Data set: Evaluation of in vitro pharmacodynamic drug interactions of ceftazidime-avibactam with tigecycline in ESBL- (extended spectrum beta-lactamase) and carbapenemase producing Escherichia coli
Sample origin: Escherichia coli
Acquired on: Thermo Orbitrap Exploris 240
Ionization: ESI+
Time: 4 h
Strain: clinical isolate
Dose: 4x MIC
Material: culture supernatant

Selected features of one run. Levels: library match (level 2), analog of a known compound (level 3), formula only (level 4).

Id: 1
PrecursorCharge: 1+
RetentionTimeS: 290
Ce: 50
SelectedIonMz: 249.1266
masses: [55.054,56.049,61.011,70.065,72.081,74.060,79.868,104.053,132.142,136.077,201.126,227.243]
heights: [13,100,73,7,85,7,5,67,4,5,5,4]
assignment: ["C4H7+","C3H6N+","C2H5S+","C4H8N+","C4H10N+","C3H8NO+",null,"C4H10NS+",null,null,null,null]
Interpretation: Level 3: C10H20N2O3S | [M+H]+ | met-val or isomer | CSCCC(N)C(=O)NC(C(=O)O)C(C)C

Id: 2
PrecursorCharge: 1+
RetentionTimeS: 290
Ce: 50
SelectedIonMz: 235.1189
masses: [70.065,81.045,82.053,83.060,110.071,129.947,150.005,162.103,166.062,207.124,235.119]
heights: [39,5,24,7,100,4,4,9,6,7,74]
assignment: ["C4H8N+","C4H5N2+",null,"C4H7N2+","C5H8N3+",null,null,"C9H12N3+ loss of C2H3NO2","C7H8N3O2+ loss of C4H7N","C10H15N4O+ loss of CO","C11H15N4O2+ (precursor)"]
Interpretation: Level 2: Cyclo(his-pro) | C11H14N4O2 | [M+H]+ | O=C1NC(Cc2cnc[nH]2)C(=O)N2CCCC12

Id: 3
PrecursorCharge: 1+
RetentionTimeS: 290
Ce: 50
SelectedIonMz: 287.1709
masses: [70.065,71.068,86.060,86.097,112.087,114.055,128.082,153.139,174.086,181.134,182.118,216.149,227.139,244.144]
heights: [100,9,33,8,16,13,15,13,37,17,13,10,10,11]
assignment: ["C4H8N+",null,"C4H8NO+","C5H12N+","C5H10N3+","C5H8NO2+","C5H10N3O+","C9H17N2+",null,"C10H17N2O+","C10H16NO2+",null,"C11H19N2O3+ loss of CH4N2O",null]
Interpretation: C12H23N4O4+; most likely C12H22N4O4 as [M+H]+. No structure assigned. (p = 0.99)
